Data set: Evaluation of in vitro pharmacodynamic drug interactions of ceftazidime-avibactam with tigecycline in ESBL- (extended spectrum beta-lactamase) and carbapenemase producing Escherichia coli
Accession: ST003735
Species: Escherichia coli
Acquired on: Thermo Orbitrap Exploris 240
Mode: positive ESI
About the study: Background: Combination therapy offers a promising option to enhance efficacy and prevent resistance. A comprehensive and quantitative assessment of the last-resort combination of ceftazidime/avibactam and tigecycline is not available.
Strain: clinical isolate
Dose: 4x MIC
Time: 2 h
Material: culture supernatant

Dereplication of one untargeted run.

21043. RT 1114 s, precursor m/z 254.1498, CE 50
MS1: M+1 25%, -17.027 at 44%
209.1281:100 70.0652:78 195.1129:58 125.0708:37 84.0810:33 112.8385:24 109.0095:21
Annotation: The ion is C12H20N3O3+. Likely class: Carboxylic acids and derivatives. (p = 0.92).
Annotated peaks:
m/z 209.1281 C11H17N2O2+ (CH3NO lost)
m/z 195.1129 C10H15N2O2+ (C2H5NO lost)
m/z 125.0708 C6H9N2O+
m/z 84.0810 C5H10N+
m/z 70.0652 C4H8N+

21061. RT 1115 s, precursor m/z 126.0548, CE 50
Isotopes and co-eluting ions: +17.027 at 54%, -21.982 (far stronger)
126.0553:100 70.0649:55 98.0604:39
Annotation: The ion is C6H8NO2+. (p = 1.00).
Annotated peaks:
m/z 126.0553 C6H8NO2+ precursor
m/z 98.0604 C5H8NO+ (CO lost)
m/z 70.0649 C4H8N+ (C2O2 lost)

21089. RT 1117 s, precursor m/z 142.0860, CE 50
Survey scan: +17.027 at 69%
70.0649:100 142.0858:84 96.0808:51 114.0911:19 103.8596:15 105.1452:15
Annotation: The ion is C7H12NO2+. (p = 1.00).
Chance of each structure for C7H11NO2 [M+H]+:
CC1OC(=O)C2CCCN12 (0.18)
other (0.82)
Annotated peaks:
m/z 142.0858 C7H12NO2+ precursor
m/z 114.0911 C6H12NO+ (CO lost)
m/z 96.0808 C6H10N+ (CH2O2 lost)
m/z 70.0649 C4H8N+ (C3H4O2 lost)

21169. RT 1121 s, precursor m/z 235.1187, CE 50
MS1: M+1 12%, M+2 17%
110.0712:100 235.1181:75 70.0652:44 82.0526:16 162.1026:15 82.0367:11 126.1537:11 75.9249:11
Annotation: The ion is C11H15N4O2+. Likely class: Carboxylic acids and derivatives. (p = 1.00).
Annotated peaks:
m/z 235.1181 C11H15N4O2+ precursor
m/z 162.1026 C9H12N3+ (C2H3NO2 lost)
m/z 110.0712 C5H8N3+
m/z 70.0652 C4H8N+

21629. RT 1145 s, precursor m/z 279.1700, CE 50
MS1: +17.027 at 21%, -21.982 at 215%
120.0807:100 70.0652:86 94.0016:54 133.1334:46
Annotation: The ion is C15H23N2O3+. (p = 0.93).
Annotated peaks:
m/z 133.1334 C6H17N2O+
m/z 120.0807 C8H10N+
m/z 70.0652 C4H8N+

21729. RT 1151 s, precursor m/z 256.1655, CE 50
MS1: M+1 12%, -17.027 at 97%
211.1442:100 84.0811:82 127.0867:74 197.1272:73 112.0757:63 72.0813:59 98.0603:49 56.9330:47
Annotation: The ion is C12H22N3O3+. Likely class: Carboxylic acids and derivatives. (p = 0.99).
Annotated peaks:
m/z 211.1442 C11H19N2O2+ (CH3NO lost)
m/z 127.0867 C6H11N2O+
m/z 112.0757 C6H10NO+
m/z 98.0603 C5H8NO+
m/z 84.0811 C5H10N+
m/z 72.0813 C4H10N+

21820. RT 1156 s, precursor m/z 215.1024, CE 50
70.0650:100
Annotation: The ion is C9H15N2O4+. (p = 0.98).
Annotated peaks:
m/z 70.0650 C4H8N+

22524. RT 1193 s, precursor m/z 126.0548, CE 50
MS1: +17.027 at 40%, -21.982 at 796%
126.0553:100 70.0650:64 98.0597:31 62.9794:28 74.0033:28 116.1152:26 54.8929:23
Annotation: The ion is C6H8NO2+. (p = 0.94).
Annotated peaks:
m/z 126.0553 C6H8NO2+ precursor
m/z 98.0597 C5H8NO+ (CO lost)
m/z 70.0650 C4H8N+ (C2O2 lost)

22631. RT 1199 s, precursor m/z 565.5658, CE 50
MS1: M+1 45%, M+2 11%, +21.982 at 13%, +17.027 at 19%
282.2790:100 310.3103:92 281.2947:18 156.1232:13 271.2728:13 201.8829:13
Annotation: Ion C36H73N2O2+, likely [M+H]+ of C36H72N2O2; structure open. (p = 0.94).
Chance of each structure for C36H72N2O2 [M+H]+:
N-[2-(hexadecanoylamino)ethyl]octadecanamide, CCCCCCCCCCCCCCCCCC(=O)NCCNC(=O)CCCCCCCCCCCCCCC (0.54)
other (0.46)
Annotated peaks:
m/z 310.3103 C20H40NO+
m/z 282.2790 C18H36NO+
m/z 281.2947 C18H37N2+
